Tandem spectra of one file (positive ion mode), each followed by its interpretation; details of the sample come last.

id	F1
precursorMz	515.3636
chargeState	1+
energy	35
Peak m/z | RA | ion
130.0649 | 10 | C9H8N+
168.0805 | 6 | C12H10N+
273.1021 | 11 | C18H13N2O+
364.3002 | 7 | C26H38N+
380.2956 | 5 | C26H38NO+
382.3113 | 6 | C26H40NO+
497.3530 | 100 | C34H45N2O+ (H2O lost)
Annotation: The ion is C34H47N2O2+. tR 3.9 min.

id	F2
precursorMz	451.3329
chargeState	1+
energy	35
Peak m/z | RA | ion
70.0649 | 5 | C4H8N+
182.0840 | 6 | 
405.3270 | 100 | C28H41N2+ (CH2O2 lost)
405.3574 | 6 | 
433.3218 | 48 | C29H41N2O+ (H2O lost)
451.3323 | 52 | precursor
Annotation: C29H43N2O2+; most likely C29H42N2O2 as [M+H]+. No structure assigned. tR 3.6 min.
Possible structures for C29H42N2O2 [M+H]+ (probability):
O=C(O)CCCCCCCCCCCCCCCCCc1nccc2c1[nH]c1ccccc12 (in silico), p=0.13
none of these, p=0.87

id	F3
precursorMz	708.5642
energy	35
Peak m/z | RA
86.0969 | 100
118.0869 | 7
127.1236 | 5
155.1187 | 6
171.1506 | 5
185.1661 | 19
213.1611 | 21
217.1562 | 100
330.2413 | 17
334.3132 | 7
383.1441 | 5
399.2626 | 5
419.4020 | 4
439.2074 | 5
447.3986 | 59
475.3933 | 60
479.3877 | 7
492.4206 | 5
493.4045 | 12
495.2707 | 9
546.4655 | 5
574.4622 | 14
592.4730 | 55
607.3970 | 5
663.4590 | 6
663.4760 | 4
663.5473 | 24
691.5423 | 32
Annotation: Unassigned. tR 3.9 min.

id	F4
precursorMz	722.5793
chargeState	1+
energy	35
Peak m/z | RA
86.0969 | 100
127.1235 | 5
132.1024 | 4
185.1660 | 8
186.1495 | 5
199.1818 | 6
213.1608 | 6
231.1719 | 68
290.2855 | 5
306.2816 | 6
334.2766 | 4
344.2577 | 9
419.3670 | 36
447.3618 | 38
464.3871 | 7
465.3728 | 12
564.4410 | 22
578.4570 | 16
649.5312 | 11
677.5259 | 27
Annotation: Not annotated. tR 3.4 min.

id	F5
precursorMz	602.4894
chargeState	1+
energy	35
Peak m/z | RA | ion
89.0595 | 7 | 
133.0857 | 4 | 
177.1120 | 2 | 
584.4786 | 37 | C36H62N3O3+ (H2O lost)
602.4891 | 100 | precursor
Annotation: C36H64N3O4+; most likely C36H63N3O4 as [M+H]+. No structure assigned. tR 3.5 min.

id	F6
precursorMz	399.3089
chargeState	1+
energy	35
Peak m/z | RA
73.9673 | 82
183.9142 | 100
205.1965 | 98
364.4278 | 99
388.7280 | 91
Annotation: No confident match or formula. tR 4.0 min.

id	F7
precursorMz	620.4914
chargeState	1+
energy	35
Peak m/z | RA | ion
81.0697 | 8 | C6H9+
83.0854 | 4 | C6H11+
89.0594 | 14 | 
95.0853 | 7 | C7H11+
99.0439 | 4 | C5H7O2+
105.9954 | 5 | C2H4NO2S+
109.1011 | 4 | C8H13+
121.0645 | 4 | C8H9O+
124.0060 | 25 | C2H6NO3S+
133.0858 | 9 | 
155.0702 | 7 | C8H11O3+
252.2683 | 11 | C17H34N+
277.2167 | 8 | C18H29O2+
334.2409 | 100 | C17H36NO3S+
352.2519 | 98 | C17H38NO4S+
377.3798 | 4 | 
395.3889 | 5 | C26H51O2+
584.4703 | 25 | C34H66NO4S+ (2 H2O lost)
602.4818 | 65 | C34H68NO5S+ (H2O lost)
603.4103 | 15 | 
620.4943 | 31 | precursor
Annotation: C34H70NO6S+; most likely C34H69NO6S as [M+H]+. No structure assigned. Likely class: Fatty Acyls. tR 4.2 min.
Possible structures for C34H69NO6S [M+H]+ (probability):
Sulfobacin A, CC(C)CCCCCCCCCCCC(O)CC(=O)NC(CS(=O)(=O)O)C(O)CCCCCCCCCCCC(C)C, p=0.54
CCCCCCCCCCCCCCCC(O)C(=O)NC(CS(=O)(=O)O)C(O)CCCCCCCCCCCCCC, p=0.09
none of these, p=0.37

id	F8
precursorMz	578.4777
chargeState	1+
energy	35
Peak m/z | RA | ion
74.0962 | 4 | C4H12N+
81.0697 | 2 | C6H9+
87.0439 | 1 | C4H7O2+
89.0594 | 3 | 
95.0853 | 4 | C7H11+
102.0547 | 1 | C4H8NO2+
107.0852 | 1 | C8H11+
109.1009 | 2 | C8H13+
121.1009 | 2 | C9H13+
123.1166 | 3 | C9H15+
128.0704 | 1 | C6H10NO2+
132.0652 | 2 | C5H10NO3+
133.0856 | 2 | 
135.1166 | 2 | C10H15+
137.1325 | 2 | C10H17+
146.0813 | 1 | C6H12NO3+
147.1168 | 1 | C11H15+
149.1324 | 2 | C11H17+
163.1479 | 2 | C12H19+
177.1121 | 1 | 
189.1635 | 1 | C14H21+
191.1789 | 3 | C14H23+
350.2690 | 1 | C21H36NO3+
506.4357 | 1 | C35H56NO+ (H8O4 lost)
524.4464 | 4 | C35H58NO2+ (3 H2O lost)
542.4568 | 7 | C35H60NO3+ (2 H2O lost)
560.4670 | 16 | C35H62NO4+ (H2O lost)
578.4777 | 100 | precursor
Annotation: C35H64NO5+; most likely C35H63NO5 as [M+H]+. No structure assigned. tR 4.6 min.
Possible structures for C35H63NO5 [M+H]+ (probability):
35-Amino-30,31,32,33,34-bacteriohopanepentol, CC(C(O)C(O)C(O)C(O)C(O)CN)C1CCC2(C)C1CCC1(C)C2CCC2C3(C)CCCC(C)(C)C3CCC21C, p=0.07
CC1(C)CCCC2(C)C1CCC1(C)C2CCC2C3(C)CCC(C(CO)CC(O)C(O)C(O)C(O)CN)C3CCC21C, p=0.03
none of these, p=0.90

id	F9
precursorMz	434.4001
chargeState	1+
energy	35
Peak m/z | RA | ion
108.8694 | 10 | 
150.0913 | 25 | C9H12NO+
222.9598 | 11 | 
274.8561 | 11 | 
416.3893 | 100 | C28H50NO+ (H2O lost)
Annotation: Ion formula probably C28H52NO2+. tR 3.2 min.

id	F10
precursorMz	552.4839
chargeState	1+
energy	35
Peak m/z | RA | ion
85.1010 | 19 | C6H13+
89.0595 | 100 | 
90.9769 | 6 | 
97.1011 | 10 | C7H13+
101.9535 | 6 | 
133.0858 | 71 | 
165.9930 | 6 | 
177.1120 | 17 | 
263.0106 | 6 | 
278.2483 | 20 | C18H32NO+
283.1750 | 29 | C12H27O7+
341.3415 | 13 | 
391.9639 | 6 | 
447.0852 | 6 | 
491.4345 | 6 | 
534.4895 | 9 | 
535.4566 | 75 | C30H63O7+ (NH3 lost)
Annotation: The ion is C30H66NO7+. Likely class: Organooxygen compounds. tR 4.3 min.

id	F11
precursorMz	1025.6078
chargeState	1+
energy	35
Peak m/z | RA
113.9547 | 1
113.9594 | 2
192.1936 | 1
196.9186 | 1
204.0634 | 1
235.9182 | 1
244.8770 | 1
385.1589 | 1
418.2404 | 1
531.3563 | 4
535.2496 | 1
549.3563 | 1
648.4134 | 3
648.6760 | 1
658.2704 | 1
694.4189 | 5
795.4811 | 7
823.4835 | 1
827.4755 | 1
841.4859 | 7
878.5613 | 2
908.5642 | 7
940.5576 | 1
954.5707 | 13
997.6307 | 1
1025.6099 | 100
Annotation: Unassigned. tR 3.8 min.

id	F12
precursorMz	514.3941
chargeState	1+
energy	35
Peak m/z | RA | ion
81.8886 | 9 | 
87.0440 | 12 | C4H7O2+
89.0595 | 100 | C4H9O2+
90.0630 | 10 | 
130.0650 | 28 | 
133.0858 | 51 | 
177.1119 | 33 | C8H17O4+
217.9698 | 9 | 
329.2066 | 11 | 
363.2872 | 11 | 
380.2964 | 14 | 
Annotation: The ion is C25H56NO9+. Likely class: Organooxygen compounds. tR 3.6 min.

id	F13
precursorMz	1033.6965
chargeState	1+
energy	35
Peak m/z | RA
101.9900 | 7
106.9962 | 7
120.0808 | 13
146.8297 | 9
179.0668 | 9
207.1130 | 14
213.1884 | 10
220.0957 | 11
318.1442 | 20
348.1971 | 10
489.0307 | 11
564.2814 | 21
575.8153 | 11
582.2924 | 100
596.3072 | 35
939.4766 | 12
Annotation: No annotation. tR 5.1 min.

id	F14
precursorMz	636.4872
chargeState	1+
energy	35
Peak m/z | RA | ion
81.0696 | 7 | C6H9+
83.0853 | 7 | C6H11+
87.0439 | 5 | C4H7O2+
89.0595 | 15 | 
95.0853 | 10 | C7H11+
97.1009 | 6 | C7H13+
109.1009 | 10 | C8H13+
124.0060 | 17 | C2H6NO3S+
133.0855 | 7 | 
252.2683 | 26 | C17H34N+
284.2585 | 5 | C17H34NO2+
334.2408 | 100 | C17H36NO3S+
352.2516 | 66 | C17H38NO4S+
600.4657 | 38 | C34H66NO5S+ (2 H2O lost)
618.4756 | 58 | C34H68NO6S+ (H2O lost)
636.4857 | 42 | precursor
Annotation: Ion formula probably C34H70NO7S+. Another ion of the same compound would help confirm this. tR 4.0 min.

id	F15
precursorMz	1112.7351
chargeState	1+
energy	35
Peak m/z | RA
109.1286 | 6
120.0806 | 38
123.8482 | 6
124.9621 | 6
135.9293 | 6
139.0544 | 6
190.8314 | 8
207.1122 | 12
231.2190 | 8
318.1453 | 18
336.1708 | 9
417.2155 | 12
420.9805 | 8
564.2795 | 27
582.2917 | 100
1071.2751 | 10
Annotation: No confident match or formula. tR 4.9 min.

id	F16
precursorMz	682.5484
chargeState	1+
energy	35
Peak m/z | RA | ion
86.0963 | 100 | C5H12N+
87.0439 | 4 | C4H7O2+
89.0595 | 31 | 
132.1019 | 7 | C6H14NO2+
133.0858 | 13 | 
177.1119 | 7 | 
199.1805 | 11 | C11H23N2O+
227.1753 | 9 | C12H23N2O2+
245.1859 | 60 | C12H25N2O3+
308.2591 | 5 | C19H34NO2+
358.2707 | 7 | 
393.3485 | 30 | C24H45N2O2+
421.3435 | 30 | C25H45N2O3+
438.3702 | 5 | 
439.3539 | 12 | C25H47N2O4+
506.4322 | 5 | 
534.4267 | 5 | C31H56N3O4+
552.4379 | 33 | 
637.5262 | 9 | C36H69N4O5+ (CH3NO lost)
665.5225 | 16 | C37H69N4O6+ (NH3 lost)
Annotation: C37H72N5O6+; most likely C37H68N4O6 as [M+NH4]+. No structure assigned. tR 3.4 min.

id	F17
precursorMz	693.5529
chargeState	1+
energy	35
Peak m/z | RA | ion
86.0963 | 100 | C5H12N+
132.1018 | 6 | C6H14NO2+
199.1804 | 12 | C11H23N2O+
200.1644 | 7 | C11H22NO2+
227.1753 | 10 | C12H23N2O2+
245.1858 | 51 | C12H25N2O3+
336.2895 | 5 | C21H38NO2+
421.3792 | 27 | C26H49N2O2+
449.3740 | 39 | C27H49N2O3+
466.4002 | 6 | C27H52N3O3+
467.3843 | 12 | C27H51N2O4+
580.4675 | 16 | C33H62N3O5+
665.5567 | 7 | C38H73N4O5+ (CO lost)
693.5529 | 4 | precursor
Annotation: C39H73N4O6+; most likely C39H72N4O6 as [M+H]+. No structure assigned. Likely class: Peptidomimetics. tR 4.3 min.

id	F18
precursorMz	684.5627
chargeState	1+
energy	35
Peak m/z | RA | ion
85.1010 | 14 | C6H13+
86.0962 | 8 | 
87.0439 | 11 | C4H7O2+
87.0998 | 4 | 
89.0596 | 100 | 
97.1010 | 10 | C7H13+
111.1169 | 7 | C8H15+
117.0910 | 7 | C6H13O2+
133.0858 | 73 | 
177.1122 | 25 | 
203.2435 | 4 | 
217.1535 | 4 | 
221.1385 | 8 | 
265.1649 | 5 | C12H25O6+
327.2014 | 4 | C14H31O8+
341.3417 | 20 | C22H45O2+
385.3682 | 12 | 
415.2545 | 16 | C18H39O10+
667.5349 | 49 | C36H75O10+ (NH3 lost)
684.5632 | 45 | precursor
Annotation: The ion is C36H78NO10+. Likely class: Organooxygen compounds. tR 3.9 min.

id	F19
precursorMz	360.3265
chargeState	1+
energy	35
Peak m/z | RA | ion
105.0696 | 100 | C8H9+
122.0962 | 42 | C8H12N+
360.3264 | 91 | precursor
Annotation: C24H42NO+; most likely C24H41NO as [M+H]+. No structure assigned. tR 3.7 min.
Possible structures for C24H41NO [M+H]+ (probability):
C16 0 N-Acyl 2-phenylethylamine, CCCCCCCCCCCCCCCC(=O)NCCc1ccccc1, p=0.30
none of these, p=0.70

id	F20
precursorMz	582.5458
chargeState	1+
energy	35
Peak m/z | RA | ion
81.0696 | 2 | C6H9+
81.0928 | 1 | 
83.0854 | 3 | C6H11+
85.1013 | 2 | C6H13+
95.0853 | 5 | C7H11+
97.1011 | 3 | C7H13+
109.1010 | 3 | C8H13+
119.9005 | 1 | 
121.1010 | 3 | C9H13+
125.1325 | 1 | C9H17+
135.1166 | 5 | C10H15+
139.1114 | 2 | C9H15O+
149.1319 | 3 | C11H17+
163.1479 | 2 | C12H19+
174.0236 | 1 | 
177.1641 | 1 | C13H21+
186.9966 | 1 | 
191.1794 | 2 | C14H23+
216.8239 | 1 | 
247.2417 | 4 | C18H31+
265.2526 | 7 | C18H33O+
294.2832 | 1 | 
300.2896 | 18 | C18H38NO2+
308.2982 | 1 | 
435.2089 | 1 | 
506.5274 | 2 | C34H68NO+ (C2H4O3 lost)
552.3173 | 2 | 
582.5459 | 100 | precursor
Annotation: Ion formula probably C36H72NO4+. tR 3.4 min.

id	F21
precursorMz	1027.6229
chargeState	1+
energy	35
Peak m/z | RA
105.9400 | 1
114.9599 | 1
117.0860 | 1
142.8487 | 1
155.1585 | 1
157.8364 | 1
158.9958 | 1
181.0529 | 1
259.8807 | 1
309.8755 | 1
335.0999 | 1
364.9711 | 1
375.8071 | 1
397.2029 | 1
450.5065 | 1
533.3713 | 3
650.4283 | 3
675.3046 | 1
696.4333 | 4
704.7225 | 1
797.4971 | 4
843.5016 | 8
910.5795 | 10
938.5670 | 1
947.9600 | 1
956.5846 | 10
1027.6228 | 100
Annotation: Unassigned. tR 4.8 min.

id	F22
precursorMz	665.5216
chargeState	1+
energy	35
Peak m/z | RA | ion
86.0963 | 100 | C5H12N+
89.0596 | 8 | 
132.1018 | 6 | C6H14NO2+
133.0858 | 8 | 
199.1804 | 9 | C11H23N2O+
200.1646 | 5 | C11H22NO2+
227.1752 | 10 | C12H23N2O2+
245.1858 | 46 | C12H25N2O3+
264.2685 | 5 | C18H34N+
308.2582 | 5 | C19H34NO2+
358.2694 | 5 | C18H36N3O4+
393.3483 | 28 | C24H45N2O2+
421.3431 | 38 | C25H45N2O3+
427.2916 | 4 | C21H39N4O5+
438.3696 | 5 | 
439.3533 | 14 | C25H47N2O4+
506.4322 | 6 | 
534.4267 | 5 | C31H56N3O4+
552.4374 | 17 | C31H58N3O5+
637.5246 | 7 | C36H69N4O5+ (CO lost)
Annotation: C37H69N4O6+; most likely C37H68N4O6 as [M+H]+. No structure assigned. tR 3.4 min.

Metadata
Sample origin: Homo sapiens
Instrument: Obitrap ID-X Tribrid
Sample metadata: time: 834 days post-mortem; clinical group: deceased body donor; method: reversed-phase C18, positive ESI, lipidomics; material: tibial bone; decomposition stage: Skeletonised
Data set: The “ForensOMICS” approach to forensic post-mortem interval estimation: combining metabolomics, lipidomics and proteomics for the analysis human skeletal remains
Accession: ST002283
